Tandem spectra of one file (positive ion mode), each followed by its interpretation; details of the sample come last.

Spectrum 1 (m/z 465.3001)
- BIG PEAKS (>50%): 447.289 [C30H39O3+], 465.300 [C30H41O4+ (precursor)]
- MID-SIZE PEAKS (15-50%): 135.117 [C10H15+]
- SMALL PEAKS (<15%): 109.101 [C8H13+], 273.196, 321.196, 343.190 [C21H27O4+], 395.257 [C26H35O3+], 397.237 [C25H33O4+], 429.279 [C30H37O2+]
-> The ion is C30H41O4+. Eluted at 5.2 min.

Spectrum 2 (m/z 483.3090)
- BIG PEAKS (>50%): 131.085 [C10H11+], 133.101 [C10H13+], 447.289 [C30H39O3+], 465.299 [C30H41O4+], 483.310 [C30H43O5+ (precursor)]
- MID-SIZE PEAKS (15-50%): 109.101 [C8H13+], 135.116 [C10H15+], 147.080 [C10H11O+], 395.257 [C26H35O3+], 397.236 [C25H33O4+]
-> The ion is C30H43O5+. Eluted at 5.2 min.

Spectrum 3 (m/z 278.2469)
- BIG PEAKS (>50%): 261.221 [C18H29O+], 278.247 [C18H32NO+ (precursor)]
- MID-SIZE PEAKS (15-50%): 95.085 [C7H11+], 243.210 [C18H27+]
- SMALL PEAKS (<15%): 109.101 [C8H13+], 123.116 [C9H15+], 135.116 [C10H15+], 137.132 [C10H17+], 149.132 [C11H17+], 163.148 [C12H19+]
-> The ion is C18H32NO+. Eluted at 5.3 min.

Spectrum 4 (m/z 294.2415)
- BIG PEAKS (>50%): 179.143 [C12H19O+], 277.216 [C18H29O2+], 294.242 [C18H32NO2+ (precursor)]
- MID-SIZE PEAKS (15-50%): 99.080 [C6H11O+], 135.117 [C10H15+], 151.111 [C10H15O+], 161.132 [C12H17+], 196.169 [C12H22NO+], 241.195 [C18H25+], 259.205 [C18H27O+]
-> The ion is C18H32NO2+. Eluted at 5.3 min.

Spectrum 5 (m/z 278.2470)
- BIG PEAKS (>50%): 261.221 [C18H29O+], 278.247 [C18H32NO+ (precursor)]
- MID-SIZE PEAKS (15-50%): 95.085 [C7H11+], 163.148 [C12H19+], 243.210 [C18H27+]
- SMALL PEAKS (<15%): 109.101 [C8H13+], 123.116 [C9H15+], 137.132 [C10H17+], 149.132 [C11H17+], 177.163 [C13H21+]
-> The ion is C18H32NO+. Eluted at 5.4 min.

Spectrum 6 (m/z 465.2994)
- BIG PEAKS (>50%): 447.289 [C30H39O3+], 465.300 [C30H41O4+ (precursor)]
- MID-SIZE PEAKS (15-50%): 135.117 [C10H15+], 343.190 [C21H27O4+], 395.257 [C26H35O3+]
- SMALL PEAKS (<15%): 133.101 [C10H13+], 377.245 [C26H33O2+], 405.242 [C27H33O3+], 409.236 [C26H33O4+], 429.279 [C30H37O2+]
-> The ion is C30H41O4+. Eluted at 5.5 min.

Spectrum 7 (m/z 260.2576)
- BIG PEAKS (>50%): 212.200 [C13H26NO+], 242.228
- SMALL PEAKS (<15%): 137.098, 186.094, 204.206, 204.927, 232.131, 241.282, 243.298
-> The ion is C15H34NO2+. Eluted at 5.5 min.
Chance of each structure for C15H30O2 [M+NH4]+: Pentadecanoic acid, CCCCCCCCCCCCCCC(=O)O: 0.30 | Methyl tetradecanoate, CCCCCCCCCCCCCC(=O)OC: 0.16 | Heptyl octanoate, CCCCCCCOC(=O)CCCCCCC: 0.07 | something else: 0.47

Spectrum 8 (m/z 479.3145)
- BIG PEAKS (>50%): 461.305 [C31H41O3+], 479.315 [C31H43O4+ (precursor)]
- MID-SIZE PEAKS (15-50%): 109.101 [C8H13+]
- SMALL PEAKS (<15%): 135.117 [C10H15+], 343.190 [C21H27O4+], 377.246 [C26H33O2+], 395.257 [C26H35O3+], 405.242 [C27H33O3+], 423.251 [C27H35O4+], 433.309 [C30H41O2+]
-> Tentative composition C31H43O4+. Another ion of the same compound would help confirm this. Eluted at 5.5 min.

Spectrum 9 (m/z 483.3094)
- BIG PEAKS (>50%): 131.085 [C10H11+]
- MID-SIZE PEAKS (15-50%): 133.101 [C10H13+], 147.080 [C10H11O+], 465.299 [C30H41O4+], 483.309 [C30H43O5+ (precursor)]
- SMALL PEAKS (<15%): 225.075 [C11H13O5+], 293.138 [C16H21O5+], 341.174 [C21H25O4+], 409.237 [C26H33O4+], 447.289 [C30H39O3+]
-> The ion is C30H43O5+. Eluted at 5.5 min.

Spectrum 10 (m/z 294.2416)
- BIG PEAKS (>50%): 277.216 [C18H29O2+]
- MID-SIZE PEAKS (15-50%): 107.085 [C8H11+], 151.111 [C10H15O+], 152.107 [C9H14NO+], 170.117 [C9H16NO2+]
- SMALL PEAKS (<15%): 125.096 [C8H13O+], 153.091 [C9H13O2+], 161.132 [C12H17+], 249.221 [C17H29O+], 259.205 [C18H27O+]
-> The ion is C18H32NO2+. Class: Fatty Acyls. Eluted at 5.5 min.

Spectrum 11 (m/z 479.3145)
- BIG PEAKS (>50%): 461.304 [C31H41O3+], 479.315 [C31H43O4+ (precursor)]
- MID-SIZE PEAKS (15-50%): 135.117 [C10H15+], 357.205 [C22H29O4+], 395.257 [C26H35O3+]
- SMALL PEAKS (<15%): 109.101 [C8H13+], 377.245 [C26H33O2+], 419.257 [C28H35O3+], 433.309 [C30H41O2+], 443.293 [C31H39O2+]
-> Tentative composition C31H43O4+. Another ion of the same compound would help confirm this. Eluted at 5.7 min.

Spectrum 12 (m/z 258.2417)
- BIG PEAKS (>50%): 258.242 [C15H32NO2+ (precursor)]
- MID-SIZE PEAKS (15-50%): 118.086 [C5H12NO2+], 228.232 [C14H30NO+], 240.232 [C15H30NO+]
- SMALL PEAKS (<15%): 90.054 [C3H8NO2+], 98.096, 198.221 [C13H28N+], 210.221 [C14H28N+], 212.237 [C14H30N+]
-> The ion is C15H32NO2+. Eluted at 5.8 min.

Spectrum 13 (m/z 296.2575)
- BIG PEAKS (>50%): 127.112 [C8H15O+], 279.231 [C18H31O2+]
- MID-SIZE PEAKS (15-50%): 109.101 [C8H13+], 135.117 [C10H15+], 169.122 [C10H17O2+], 261.221 [C18H29O+], 296.258 [C18H34NO2+ (precursor)]
- SMALL PEAKS (<15%): 95.085 [C7H11+], 119.085 [C9H11+], 153.127 [C10H17O+]
-> The ion is C18H34NO2+. Eluted at 5.8 min.

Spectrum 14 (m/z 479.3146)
- BIG PEAKS (>50%): 461.305 [C31H41O3+], 479.315 [C31H43O4+ (precursor)]
- MID-SIZE PEAKS (15-50%): 135.117 [C10H15+], 395.257 [C26H35O3+]
- SMALL PEAKS (<15%): 133.101 [C10H13+], 357.205 [C22H29O4+], 377.245 [C26H33O2+], 405.242 [C27H33O3+], 419.258 [C28H35O3+], 423.253 [C27H35O4+]
-> Tentative composition C31H43O4+. Another ion of the same compound would help confirm this. Eluted at 5.8 min.

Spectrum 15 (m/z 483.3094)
- BIG PEAKS (>50%): 447.289 [C30H39O3+], 465.299 [C30H41O4+], 483.308 [C30H43O5+ (precursor)]
- MID-SIZE PEAKS (15-50%): 135.117 [C10H15+], 225.075 [C11H13O5+], 293.137 [C16H21O5+], 391.226, 395.257 [C26H35O3+], 409.236 [C26H33O4+], 415.247 [C25H35O5+]
-> The ion is C30H43O5+. Eluted at 5.8 min.

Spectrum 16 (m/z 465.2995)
- BIG PEAKS (>50%): 447.289 [C30H39O3+], 465.299 [C30H41O4+ (precursor)]
- MID-SIZE PEAKS (15-50%): 135.117 [C10H15+], 343.190 [C21H27O4+], 395.257 [C26H35O3+]
- SMALL PEAKS (<15%): 133.101 [C10H13+], 307.153, 325.252 [C23H33O+], 405.242 [C27H33O3+], 429.278 [C30H37O2+]
-> The ion is C30H41O4+. Eluted at 5.8 min.

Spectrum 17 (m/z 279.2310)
- BIG PEAKS (>50%): 279.231 [C18H31O2+ (precursor)]
- MID-SIZE PEAKS (15-50%): 109.101 [C8H13+], 127.111 [C8H15O+]
- SMALL PEAKS (<15%): 95.085 [C7H11+], 119.085 [C9H11+], 121.101 [C9H13+], 123.117 [C9H15+], 135.117 [C10H15+], 153.127 [C10H17O+], 261.221 [C18H29O+]
-> The ion is C18H31O2+. Eluted at 5.9 min.

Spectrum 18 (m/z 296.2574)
- BIG PEAKS (>50%): 279.231 [C18H31O2+]
- MID-SIZE PEAKS (15-50%): 109.101 [C8H13+], 127.111 [C8H15O+], 135.116 [C10H15+], 141.127 [C9H17O+], 153.127 [C10H17O+], 169.122 [C10H17O2+], 261.221 [C18H29O+], 296.258 [C18H34NO2+ (precursor)]
- SMALL PEAKS (<15%): 121.101 [C9H13+]
-> The ion is C18H34NO2+. Eluted at 6.0 min.

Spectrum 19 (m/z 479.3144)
- BIG PEAKS (>50%): 461.304 [C31H41O3+], 479.314 [C31H43O4+ (precursor)]
- MID-SIZE PEAKS (15-50%): 133.101 [C10H13+], 135.117 [C10H15+], 357.205 [C22H29O4+], 395.257 [C26H35O3+], 419.257 [C28H35O3+]
- SMALL PEAKS (<15%): 149.132 [C11H17+], 339.194 [C22H27O3+], 377.245 [C26H33O2+]
-> The ion is C31H43O4+. Another ion of the same compound would help confirm this. Eluted at 6.0 min.

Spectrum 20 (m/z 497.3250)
- BIG PEAKS (>50%): 479.315 [C31H43O4+], 497.328 [C31H45O5+ (precursor)]
- MID-SIZE PEAKS (15-50%): 133.101 [C10H13+], 239.091 [C12H15O5+], 307.153 [C17H23O5+], 395.257 [C26H35O3+], 411.252 [C26H35O4+], 423.252 [C27H35O4+], 429.262 [C26H37O5+], 461.305 [C31H41O3+]
-> The ion is C31H45O5+. Eluted at 6.0 min.

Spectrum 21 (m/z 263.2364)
- BIG PEAKS (>50%): 263.236 [C18H31O+ (precursor)]
- MID-SIZE PEAKS (15-50%): 245.226 [C18H29+]
- SMALL PEAKS (<15%): 95.085 [C7H11+], 109.101 [C8H13+], 121.101 [C9H13+], 123.117 [C9H15+], 137.132 [C10H17+], 149.132 [C11H17+], 161.132 [C12H17+], 163.148 [C12H19+]
-> The ion is C18H31O+. Class: Fatty Acyls. Eluted at 6.1 min.

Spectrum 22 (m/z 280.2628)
- BIG PEAKS (>50%): 245.226 [C18H29+], 263.237 [C18H31O+], 280.263 [C18H34NO+ (precursor)]
- MID-SIZE PEAKS (15-50%): 95.085 [C7H11+], 109.101 [C8H13+]
- SMALL PEAKS (<15%): 123.117 [C9H15+], 149.132 [C11H17+], 161.132, 165.164 [C12H21+], 179.179 [C13H23+]
-> The ion is C18H34NO+. Eluted at 6.1 min.

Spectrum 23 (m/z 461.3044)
- BIG PEAKS (>50%): 461.304 [C31H41O3+ (precursor)]
- MID-SIZE PEAKS (15-50%): 351.195 [C23H27O3+]
- SMALL PEAKS (<15%): 309.148 [C20H21O3+], 335.236 [C24H31O+], 339.195 [C22H27O3+], 377.247 [C26H33O2+], 391.227 [C26H31O3+], 405.242 [C27H33O3+], 419.257 [C28H35O3+], 443.293 [C31H39O2+]
-> Formula only (level 4): ion C31H41O3+; adduct uncertain. Co-elutes with scan 20, which gives this ion as a fragment: possibly formed in the source. Eluted at 6.1 min.

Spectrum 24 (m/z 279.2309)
- BIG PEAKS (>50%): 279.231 [C18H31O2+ (precursor)]
- SMALL PEAKS (<15%): 95.085 [C7H11+], 109.101 [C8H13+], 121.101 [C9H13+], 123.116 [C9H15+], 135.117 [C10H15+], 141.127 [C9H17O+], 243.210 [C18H27+], 261.111, 261.221 [C18H29O+]
-> The ion is C18H31O2+. Eluted at 6.1 min.

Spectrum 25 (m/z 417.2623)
- BIG PEAKS (>50%): 293.138 [C16H21O5+]
- MID-SIZE PEAKS (15-50%): 225.075 [C11H13O5+]
- SMALL PEAKS (<15%): 217.086 [C13H13O3+], 235.096 [C13H15O4+], 273.148 [C17H21O3+], 275.127 [C16H19O4+], 291.158 [C17H23O4+], 361.156, 399.253 [C25H35O4+], 417.261 [C25H37O5+ (precursor)]
-> The ion is C25H37O5+. Eluted at 6.1 min.

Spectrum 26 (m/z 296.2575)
- BIG PEAKS (>50%): 279.231 [C18H31O2+]
- MID-SIZE PEAKS (15-50%): 121.101 [C9H13+], 123.117 [C9H15+], 135.117 [C10H15+], 141.127 [C9H17O+], 153.127 [C10H17O+], 233.226 [C17H29+], 251.237 [C17H31O+], 261.221 [C18H29O+], 296.258 [C18H34NO2+ (precursor)]
-> The ion is C18H34NO2+. Eluted at 6.1 min.

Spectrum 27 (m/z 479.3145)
- BIG PEAKS (>50%): 461.304 [C31H41O3+], 479.314 [C31H43O4+ (precursor)]
- MID-SIZE PEAKS (15-50%): 135.117 [C10H15+], 357.205 [C22H29O4+], 395.257 [C26H35O3+]
- SMALL PEAKS (<15%): 133.101 [C10H13+], 377.245 [C26H33O2+], 419.257 [C28H35O3+], 423.252 [C27H35O4+], 443.293 [C31H39O2+]
-> Tentative composition C31H43O4+. Another ion of the same compound would help confirm this. Eluted at 6.2 min.

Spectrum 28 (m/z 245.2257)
- BIG PEAKS (>50%): 245.226 [C18H29+ (precursor)]
- SMALL PEAKS (<15%): 119.085 [C9H11+], 121.101 [C9H13+], 133.101 [C10H13+], 147.117 [C11H15+], 149.132 [C11H17+], 161.132 [C12H17+], 163.148 [C12H19+], 175.148 [C13H19+], 189.163 [C14H21+]
-> The ion is C18H29+. Eluted at 6.2 min.

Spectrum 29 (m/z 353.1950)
- BIG PEAKS (>50%): 147.080 [C10H11O+]
- SMALL PEAKS (<15%): 109.064, 111.080 [C7H11O+], 125.096, 153.091 [C9H13O2+], 165.091 [C10H13O2+], 171.101 [C9H15O3+], 233.080, 297.075
-> The ion is C19H29O6+. Eluted at 6.2 min.

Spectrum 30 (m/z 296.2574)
- BIG PEAKS (>50%): 279.231 [C18H31O2+]
- MID-SIZE PEAKS (15-50%): 95.085 [C7H11+], 109.101 [C8H13+], 121.101 [C9H13+], 135.117 [C10H15+], 153.127 [C10H17O+], 233.226 [C17H29+], 243.210 [C18H27+], 261.221 [C18H29O+], 296.258 [C18H34NO2+ (precursor)]
-> The ion is C18H34NO2+. Eluted at 6.3 min.

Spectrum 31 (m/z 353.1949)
- BIG PEAKS (>50%): 147.080 [C10H11O+]
- SMALL PEAKS (<15%): 93.069, 109.064, 111.080 [C7H11O+], 129.091, 135.080, 153.091 [C9H13O2+], 165.091 [C10H13O2+], 171.101 [C9H15O3+], 233.080
-> C19H29O6+; most likely C19H28O6 as [M+H]+. No structure assigned. Eluted at 6.4 min.

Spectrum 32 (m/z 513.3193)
- BIG PEAKS (>50%): 251.091 [C13H15O5+], 277.143 [C16H21O4+], 305.138 [C17H21O5+]
- MID-SIZE PEAKS (15-50%): 287.127 [C17H19O4+], 393.241 [C26H33O3+], 411.252 [C26H35O4+], 421.237, 477.299 [C31H41O4+], 495.311 [C31H43O5+], 513.321 [C31H45O6+ (precursor)]
-> The ion is C31H45O6+. Eluted at 6.4 min.

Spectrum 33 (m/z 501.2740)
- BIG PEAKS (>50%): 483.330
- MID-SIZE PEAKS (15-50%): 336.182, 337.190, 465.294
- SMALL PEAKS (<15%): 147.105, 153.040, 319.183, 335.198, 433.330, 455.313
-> Unknown. Eluted at 6.4 min.

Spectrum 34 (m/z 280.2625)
- BIG PEAKS (>50%): 245.226 [C18H29+], 263.236 [C18H31O+], 280.263 [C18H34NO+ (precursor)]
- MID-SIZE PEAKS (15-50%): 95.085 [C7H11+], 109.101 [C8H13+]
- SMALL PEAKS (<15%): 121.101 [C9H13+], 123.117 [C9H15+], 149.132 [C11H17+], 165.163 [C12H21+], 179.179 [C13H23+]
-> The ion is C18H34NO+. Eluted at 6.4 min.

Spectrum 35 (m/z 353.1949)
- BIG PEAKS (>50%): 147.080 [C10H11O+]
- SMALL PEAKS (<15%): 93.069, 109.064, 111.080 [C7H11O+], 135.080, 153.091 [C9H13O2+], 165.091 [C10H13O2+], 171.101 [C9H15O3+], 233.080, 335.243
-> C19H29O6+; most likely C19H28O6 as [M+H]+. No structure assigned. Eluted at 6.5 min.

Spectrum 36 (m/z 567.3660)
- BIG PEAKS (>50%): 275.127 [C16H19O4+], 293.138 [C16H21O5+], 413.231 [C25H33O5+]
- MID-SIZE PEAKS (15-50%): 277.143 [C16H21O4+], 355.190 [C22H27O4+], 375.179 [C21H27O6+], 395.221 [C25H31O4+], 481.294 [C30H41O5+], 499.305 [C30H43O6+], 567.366 [C35H51O6+ (precursor)]
-> The ion is C35H51O6+. Eluted at 6.5 min.

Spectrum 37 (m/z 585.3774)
- BIG PEAKS (>50%): 293.138 [C16H21O5+], 375.180 [C21H27O6+], 393.190 [C21H29O7+]
- MID-SIZE PEAKS (15-50%): 275.127 [C16H19O4+], 277.143 [C16H21O4+], 355.190 [C22H27O4+], 357.170 [C21H25O5+], 373.200 [C22H29O5+], 413.231 [C25H33O5+], 431.241 [C25H35O6+]
-> C35H53O7+; most likely C35H52O7 as [M+H]+. No structure assigned. Eluted at 6.6 min.

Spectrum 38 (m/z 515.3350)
- BIG PEAKS (>50%): 147.080 [C10H11O+], 163.075 [C10H11O2+], 277.143 [C16H21O4+], 287.127 [C17H19O4+], 305.138 [C17H21O5+], 479.315 [C31H43O4+]
- MID-SIZE PEAKS (15-50%): 113.059 [C6H9O2+], 247.096 [C14H15O4+], 395.257 [C26H35O3+], 497.328
-> The ion is C31H47O6+. Eluted at 6.6 min.

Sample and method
Source given for the study: soil microbial community
MS platform: LTQ Orbitrap Velos Pro
Preparation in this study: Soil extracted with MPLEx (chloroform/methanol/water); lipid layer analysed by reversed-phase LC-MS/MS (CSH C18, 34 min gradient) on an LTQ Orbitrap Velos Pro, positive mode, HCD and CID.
Material: arid grassland soil
Treatment: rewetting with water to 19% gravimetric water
Time: 90 min after wet-up
Method: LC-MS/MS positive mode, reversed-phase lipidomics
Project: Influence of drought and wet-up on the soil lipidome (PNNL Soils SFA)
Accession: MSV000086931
